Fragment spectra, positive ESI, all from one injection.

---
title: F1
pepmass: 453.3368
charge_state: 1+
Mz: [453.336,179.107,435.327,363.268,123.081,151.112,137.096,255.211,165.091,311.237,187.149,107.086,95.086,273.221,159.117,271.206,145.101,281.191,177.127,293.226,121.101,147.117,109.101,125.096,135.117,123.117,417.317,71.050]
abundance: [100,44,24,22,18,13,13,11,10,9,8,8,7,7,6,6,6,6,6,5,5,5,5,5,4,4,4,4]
assignment: ["C30H45O3+ precursor","C11H15O2+","C30H43O2+","C26H35O+","C8H11O+","C10H15O+","C9H13O+","C19H27+","C10H13O2+","C22H31O+","C14H19+","C8H11+","C7H11+","C19H29O+","C12H15+","C19H27O+","C11H13+","C20H25O+","C12H17O+","C22H29+","C9H13+","C11H15+","C8H13+","C8H13O+","C10H15+","C9H15+","C30H41O+","C4H7O+"]
Annotation: Composition C30H45O3+; not identified further. Possibly formed in the source. RT = 339 s

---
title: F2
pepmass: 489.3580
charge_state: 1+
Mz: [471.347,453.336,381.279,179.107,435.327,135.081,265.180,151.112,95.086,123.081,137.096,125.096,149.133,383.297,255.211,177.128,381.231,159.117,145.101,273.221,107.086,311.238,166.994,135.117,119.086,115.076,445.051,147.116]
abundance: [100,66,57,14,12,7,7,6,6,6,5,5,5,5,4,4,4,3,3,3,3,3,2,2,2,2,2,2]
assignment: ["C30H47O4+","C30H45O3+",null,"C11H15O2+","C30H43O2+","C9H11O+","C16H25O3+","C10H15O+","C7H11+","C8H11O+","C9H13O+","C8H13O+","C11H17+",null,"C19H27+",null,null,null,null,null,null,null,null,null,null,null,null,null]
Annotation: Composition C30H49O5+; not identified further. RT = 339 s

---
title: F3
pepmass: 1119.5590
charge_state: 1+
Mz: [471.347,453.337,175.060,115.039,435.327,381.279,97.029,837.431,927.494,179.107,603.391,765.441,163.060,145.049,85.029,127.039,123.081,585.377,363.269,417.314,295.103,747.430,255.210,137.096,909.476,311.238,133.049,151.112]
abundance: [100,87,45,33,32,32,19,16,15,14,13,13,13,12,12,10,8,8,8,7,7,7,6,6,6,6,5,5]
assignment: ["C30H47O4+","C30H45O3+","C7H11O5+","C5H7O3+","C30H43O2+","C26H37O2+","C5H5O2+",null,"C47H75O18+","C11H15O2+",null,"C41H65O13+","C6H11O5+","C6H9O4+","C4H5O2+","C6H7O3+","C8H11O+",null,"C26H35O+","C30H41O+","C11H19O9+","C41H63O12+","C19H27+","C9H13O+",null,"C22H31O+","C5H9O4+","C10H15O+"]
Annotation: Composition C54H87O24+; not identified further. RT = 339 s

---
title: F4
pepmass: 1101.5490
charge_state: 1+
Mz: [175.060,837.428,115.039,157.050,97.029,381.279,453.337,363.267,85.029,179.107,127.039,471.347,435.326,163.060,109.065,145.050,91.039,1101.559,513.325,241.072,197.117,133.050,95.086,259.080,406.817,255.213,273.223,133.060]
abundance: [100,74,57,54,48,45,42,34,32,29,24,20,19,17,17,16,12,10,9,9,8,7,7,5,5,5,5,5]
assignment: ["C7H11O5+","C43H65O16+","C5H7O3+","C7H9O4+","C5H5O2+","C26H37O2+","C30H45O3+","C26H35O+","C4H5O2+","C11H15O2+","C6H7O3+","C30H47O4+","C30H43O2+","C6H11O5+","C7H9O+","C6H9O4+","C3H7O3+","C54H85O23+ precursor",null,null,"C11H17O3+","C5H9O4+","C7H11+",null,null,null,null,null]
Annotation: Composition C54H85O23+; not identified further. RT = 340 s

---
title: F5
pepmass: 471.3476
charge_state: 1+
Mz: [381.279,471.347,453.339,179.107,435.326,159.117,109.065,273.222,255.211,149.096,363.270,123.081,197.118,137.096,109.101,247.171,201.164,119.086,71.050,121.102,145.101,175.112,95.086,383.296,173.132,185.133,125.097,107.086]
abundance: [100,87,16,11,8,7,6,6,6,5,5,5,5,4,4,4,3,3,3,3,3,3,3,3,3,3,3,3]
assignment: ["C26H37O2+","C30H47O4+ precursor",null,"C11H15O2+","C30H43O2+","C12H15+","C7H9O+","C19H29O+","C19H27+","C10H13O+",null,"C8H11O+","C11H17O3+","C9H13O+","C8H13+",null,null,null,null,null,null,null,null,null,null,null,null,null]
Annotation: Composition C30H47O4+; not identified further. Possibly formed in the source. RT = 340 s

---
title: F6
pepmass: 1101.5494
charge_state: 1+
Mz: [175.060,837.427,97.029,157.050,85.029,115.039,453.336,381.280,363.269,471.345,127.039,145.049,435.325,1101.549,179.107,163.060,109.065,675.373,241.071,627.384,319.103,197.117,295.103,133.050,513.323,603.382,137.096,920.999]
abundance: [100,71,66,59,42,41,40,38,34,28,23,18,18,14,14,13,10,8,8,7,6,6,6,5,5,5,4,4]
assignment: ["C7H11O5+","C43H65O16+","C5H5O2+","C7H9O4+","C4H5O2+","C5H7O3+","C30H45O3+","C26H37O2+","C26H35O+",null,"C6H7O3+","C6H9O4+","C30H43O2+","C54H85O23+ precursor","C11H15O2+","C6H11O5+","C7H9O+","C37H55O11+","C11H13O6+",null,"C13H19O9+","C11H17O3+","C11H19O9+","C5H9O4+","C31H45O6+",null,"C9H13O+",null]
Annotation: Composition C54H85O23+; not identified further. RT = 341 s

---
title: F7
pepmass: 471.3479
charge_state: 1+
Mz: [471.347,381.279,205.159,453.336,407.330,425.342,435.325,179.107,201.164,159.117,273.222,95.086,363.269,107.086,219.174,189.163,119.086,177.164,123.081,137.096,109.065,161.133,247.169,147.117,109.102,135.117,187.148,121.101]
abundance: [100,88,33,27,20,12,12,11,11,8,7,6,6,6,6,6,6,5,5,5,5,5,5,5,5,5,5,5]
assignment: ["C30H47O4+ precursor","C26H37O2+","C14H21O+","C30H45O3+",null,"C29H45O2+","C30H43O2+","C11H15O2+","C15H21+","C12H15+","C19H29O+","C7H11+",null,"C8H11+","C15H23O+","C14H21+","C9H11+","C13H21+","C8H11O+","C9H13O+","C7H9O+","C12H17+","C16H23O2+","C11H15+","C8H13+","C10H15+","C14H19+","C9H13+"]
Annotation: Composition C30H47O4+; not identified further. Possibly formed in the source. RT = 341 s

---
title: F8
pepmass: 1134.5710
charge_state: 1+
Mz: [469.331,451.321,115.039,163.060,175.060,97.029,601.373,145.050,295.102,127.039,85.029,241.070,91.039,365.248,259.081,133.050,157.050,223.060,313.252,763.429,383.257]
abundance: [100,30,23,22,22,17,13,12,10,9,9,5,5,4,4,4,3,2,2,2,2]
assignment: ["C30H45O4+","C30H43O3+","C5H7O3+","C6H11O5+","C7H11O5+","C5H5O2+",null,"C6H9O4+","C11H19O9+","C6H7O3+","C4H5O2+","C11H13O6+","C3H7O3+","C25H33O2+",null,null,null,null,null,null,null]
Annotation: Ion C54H88NO24+, likely [M+NH4]+ of C54H84O24; structure open. Likely class: Prenol lipids. RT = 342 s

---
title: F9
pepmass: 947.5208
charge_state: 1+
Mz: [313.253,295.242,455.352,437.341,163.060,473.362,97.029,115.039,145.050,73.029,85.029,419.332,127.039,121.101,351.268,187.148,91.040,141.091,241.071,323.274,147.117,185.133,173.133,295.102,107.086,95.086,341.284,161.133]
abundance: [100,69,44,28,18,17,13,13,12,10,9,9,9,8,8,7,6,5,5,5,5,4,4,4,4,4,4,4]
assignment: ["C22H33O+","C22H31+","C30H47O3+","C30H45O2+","C6H11O5+","C30H49O4+","C5H5O2+","C5H7O3+","C6H9O4+","C3H5O2+","C4H5O2+","C30H43O+","C6H7O3+","C9H13+","C25H35O+","C14H19+","C3H7O3+","C8H13O2+","C11H13O6+","C24H35+","C11H15+","C14H17+","C13H17+","C11H19O9+",null,null,null,null]
Annotation: Composition C47H79O19+; not identified further. RT = 343 s

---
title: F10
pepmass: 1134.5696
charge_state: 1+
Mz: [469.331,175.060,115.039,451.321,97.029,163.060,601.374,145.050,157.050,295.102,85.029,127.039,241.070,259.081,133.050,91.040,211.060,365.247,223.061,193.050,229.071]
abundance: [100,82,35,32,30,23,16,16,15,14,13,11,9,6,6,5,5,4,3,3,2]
assignment: ["C30H45O4+","C7H11O5+","C5H7O3+","C30H43O3+","C5H5O2+","C6H11O5+",null,"C6H9O4+","C7H9O4+","C11H19O9+","C4H5O2+","C6H7O3+","C11H13O6+","C11H15O7+","C5H9O4+","C3H7O3+","C10H11O5+",null,null,null,null]
Annotation: Ion C54H88NO24+, likely [M+NH4]+ of C54H84O24; structure open. RT = 344 s

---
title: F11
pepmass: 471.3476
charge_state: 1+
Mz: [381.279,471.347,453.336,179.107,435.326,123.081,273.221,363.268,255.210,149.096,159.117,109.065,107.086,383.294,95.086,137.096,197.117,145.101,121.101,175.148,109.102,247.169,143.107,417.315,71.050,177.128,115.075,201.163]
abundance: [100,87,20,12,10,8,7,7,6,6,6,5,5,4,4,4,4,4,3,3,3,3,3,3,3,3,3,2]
assignment: ["C26H37O2+","C30H47O4+ precursor","C30H45O3+","C11H15O2+","C30H43O2+","C8H11O+","C19H29O+",null,"C19H27+","C10H13O+","C12H15+","C7H9O+","C8H11+","C26H39O2+","C7H11+","C9H13O+",null,null,null,null,null,null,null,null,null,null,null,null]
Annotation: Composition C30H47O4+; not identified further. Possibly formed in the source. RT = 345 s

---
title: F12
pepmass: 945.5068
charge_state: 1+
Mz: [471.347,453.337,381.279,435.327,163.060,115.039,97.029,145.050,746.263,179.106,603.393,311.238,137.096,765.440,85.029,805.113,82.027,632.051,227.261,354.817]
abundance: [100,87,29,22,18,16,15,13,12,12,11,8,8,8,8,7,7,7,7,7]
assignment: ["C30H47O4+","C30H45O3+","C26H37O2+","C30H43O2+","C6H11O5+","C5H7O3+","C5H5O2+","C6H9O4+",null,"C11H15O2+",null,"C22H31O+","C9H13O+","C41H65O13+","C4H5O2+",null,null,null,null,null]
Annotation: Ion C47H77O19+, likely [M+H]+ of C47H76O19; structure open. RT = 345 s

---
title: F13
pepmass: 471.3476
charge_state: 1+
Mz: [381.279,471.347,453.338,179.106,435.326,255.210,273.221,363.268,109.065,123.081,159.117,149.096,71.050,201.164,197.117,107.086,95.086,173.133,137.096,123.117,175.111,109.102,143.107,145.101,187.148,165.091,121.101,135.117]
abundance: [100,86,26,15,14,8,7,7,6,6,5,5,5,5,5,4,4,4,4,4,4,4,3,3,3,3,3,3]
assignment: ["C26H37O2+","C30H47O4+ precursor","C30H45O3+","C11H15O2+","C30H43O2+","C19H27+","C19H29O+",null,"C7H9O+","C8H11O+","C12H15+","C10H13O+","C4H7O+","C15H21+","C11H17O3+","C8H11+","C7H11+",null,null,null,null,null,null,null,null,null,null,null]
Annotation: Composition C30H47O4+; not identified further. Possibly formed in the source. RT = 346 s

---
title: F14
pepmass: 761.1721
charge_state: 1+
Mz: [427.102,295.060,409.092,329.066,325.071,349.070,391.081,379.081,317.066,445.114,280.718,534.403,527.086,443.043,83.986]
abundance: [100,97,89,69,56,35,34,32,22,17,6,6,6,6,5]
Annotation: No annotation. RT = 347 s

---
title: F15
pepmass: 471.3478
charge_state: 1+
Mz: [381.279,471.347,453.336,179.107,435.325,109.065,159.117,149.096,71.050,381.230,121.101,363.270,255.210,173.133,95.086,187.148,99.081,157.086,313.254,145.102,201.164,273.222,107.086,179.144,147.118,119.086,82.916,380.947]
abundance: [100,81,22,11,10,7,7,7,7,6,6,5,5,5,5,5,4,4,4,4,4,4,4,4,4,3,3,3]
assignment: ["C26H37O2+","C30H47O4+ precursor","C30H45O3+","C11H15O2+","C30H43O2+","C7H9O+","C12H15+","C10H13O+","C4H7O+",null,"C9H13+",null,null,"C13H17+","C7H11+","C14H19+","C6H11O+","C8H13O3+","C22H33O+","C11H13+",null,null,null,null,null,null,null,null]
Annotation: Composition C30H47O4+; not identified further. Possibly formed in the source. RT = 348 s

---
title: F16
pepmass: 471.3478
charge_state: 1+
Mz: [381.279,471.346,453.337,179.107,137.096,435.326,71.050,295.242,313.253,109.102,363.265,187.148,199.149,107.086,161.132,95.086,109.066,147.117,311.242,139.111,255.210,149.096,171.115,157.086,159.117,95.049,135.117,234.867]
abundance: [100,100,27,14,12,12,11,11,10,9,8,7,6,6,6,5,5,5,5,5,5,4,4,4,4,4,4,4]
assignment: ["C26H37O2+","C30H47O4+ precursor","C30H45O3+","C11H15O2+","C9H13O+","C30H43O2+","C4H7O+","C22H31+","C22H33O+","C8H13+",null,"C14H19+","C15H19+","C8H11+","C12H17+","C7H11+","C7H9O+","C11H15+",null,"C9H15O+","C19H27+","C10H13O+",null,"C8H13O3+","C12H15+","C6H7O+","C10H15+",null]
Annotation: Composition C30H47O4+; not identified further. Possibly formed in the source. RT = 349 s

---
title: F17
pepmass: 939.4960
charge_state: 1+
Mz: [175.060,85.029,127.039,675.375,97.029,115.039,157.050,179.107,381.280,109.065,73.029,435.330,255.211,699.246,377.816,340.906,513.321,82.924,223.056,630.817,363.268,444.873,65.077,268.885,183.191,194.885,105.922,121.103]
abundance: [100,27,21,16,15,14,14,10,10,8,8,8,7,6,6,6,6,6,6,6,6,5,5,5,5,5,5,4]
assignment: ["C7H11O5+","C4H5O2+","C6H7O3+","C37H55O11+","C5H5O2+","C5H7O3+","C7H9O4+","C11H15O2+","C26H37O2+","C7H9O+","C3H5O2+",null,"C19H27+",null,null,null,"C31H45O6+",null,null,null,"C26H35O+",null,null,null,null,null,null,null]
Annotation: Composition C48H75O18+; not identified further. RT = 349 s

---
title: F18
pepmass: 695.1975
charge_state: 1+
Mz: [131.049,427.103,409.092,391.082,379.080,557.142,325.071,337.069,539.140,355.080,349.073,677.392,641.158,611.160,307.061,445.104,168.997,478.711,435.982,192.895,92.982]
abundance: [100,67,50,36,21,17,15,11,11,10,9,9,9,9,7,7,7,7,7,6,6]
assignment: ["C9H7O+","C22H19O9+","C22H17O8+","C22H15O7+","C21H15O7+",null,"C18H13O6+",null,"C24H27O14+",null,null,null,null,null,"C18H11O5+",null,"C3H5O8+",null,null,null,"CHO5+"]
Annotation: Ion C35H35O15+, likely [M+H]+ of C35H34O15; structure open. Likely class: Flavonoids. RT = 351 s

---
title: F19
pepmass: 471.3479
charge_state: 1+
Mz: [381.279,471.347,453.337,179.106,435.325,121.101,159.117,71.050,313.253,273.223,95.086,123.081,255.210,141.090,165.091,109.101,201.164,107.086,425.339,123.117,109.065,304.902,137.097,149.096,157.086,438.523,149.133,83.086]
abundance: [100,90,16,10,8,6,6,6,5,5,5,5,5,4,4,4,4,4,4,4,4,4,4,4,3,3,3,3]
assignment: ["C26H37O2+","C30H47O4+ precursor","C30H45O3+","C11H15O2+","C30H43O2+","C9H13+","C12H15+","C4H7O+","C22H33O+",null,"C7H11+","C8H11O+","C19H27+","C8H13O2+","C10H13O2+","C8H13+",null,null,null,null,null,null,null,null,null,null,null,null]
Annotation: Composition C30H47O4+; not identified further. RT = 352 s

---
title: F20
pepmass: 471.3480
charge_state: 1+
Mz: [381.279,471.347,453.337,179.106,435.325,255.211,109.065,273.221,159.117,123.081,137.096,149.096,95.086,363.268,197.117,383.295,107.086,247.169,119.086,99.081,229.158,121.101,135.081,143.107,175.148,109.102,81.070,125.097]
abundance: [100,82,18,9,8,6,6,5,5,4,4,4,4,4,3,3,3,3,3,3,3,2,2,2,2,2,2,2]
assignment: ["C26H37O2+","C30H47O4+ precursor","C30H45O3+","C11H15O2+",null,"C19H27+","C7H9O+","C19H29O+","C12H15+","C8H11O+","C9H13O+","C10H13O+",null,null,null,null,null,null,null,null,null,null,null,null,null,null,null,null]
Annotation: Composition C30H47O4+; not identified further. RT = 353 s

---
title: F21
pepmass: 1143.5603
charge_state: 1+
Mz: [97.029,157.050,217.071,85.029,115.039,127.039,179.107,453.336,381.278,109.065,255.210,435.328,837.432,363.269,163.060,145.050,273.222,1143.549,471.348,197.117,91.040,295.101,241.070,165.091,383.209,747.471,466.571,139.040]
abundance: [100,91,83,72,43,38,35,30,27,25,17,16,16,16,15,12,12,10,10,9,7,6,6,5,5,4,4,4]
assignment: ["C5H5O2+","C7H9O4+","C9H13O6+","C4H5O2+","C5H7O3+","C6H7O3+","C11H15O2+","C30H45O3+","C26H37O2+","C7H9O+","C19H27+",null,"C36H69O21+","C26H35O+","C6H11O5+","C6H9O4+","C19H29O+","C56H87O24+ precursor","C30H47O4+","C11H17O3+","C3H7O3+",null,"C11H13O6+","C10H13O2+",null,"C42H67O11+",null,"C7H7O3+"]
Annotation: Composition C56H87O24+; not identified further. This ion alone may not settle the call. RT = 353 s

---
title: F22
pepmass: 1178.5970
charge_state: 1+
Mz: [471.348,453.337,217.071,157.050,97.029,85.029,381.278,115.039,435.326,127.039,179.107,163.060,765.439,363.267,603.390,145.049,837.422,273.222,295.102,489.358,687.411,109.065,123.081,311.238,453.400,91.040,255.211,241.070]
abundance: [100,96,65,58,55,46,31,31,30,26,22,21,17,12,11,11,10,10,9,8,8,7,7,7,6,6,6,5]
assignment: ["C30H47O4+","C30H45O3+","C9H13O6+","C7H9O4+","C5H5O2+","C4H5O2+","C26H37O2+","C5H7O3+","C30H43O2+","C6H7O3+","C11H15O2+","C6H11O5+",null,null,null,"C6H9O4+",null,"C19H29O+","C11H19O9+","C30H49O5+","C39H59O10+","C7H9O+","C8H11O+","C22H31O+",null,"C3H7O3+","C19H27+",null]
Annotation: Ion C56H92NO25+, likely [M+NH4]+ of C56H88O25; structure open. Likely class: Steroids and steroid derivatives. RT = 354 s

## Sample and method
Source: Ratibida pinnata
Acquired on: Orbitrap Fusion
Setting: botanical garden, adult live plants
Material: leaf
Dataset: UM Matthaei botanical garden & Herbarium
Tags: Plant peptides
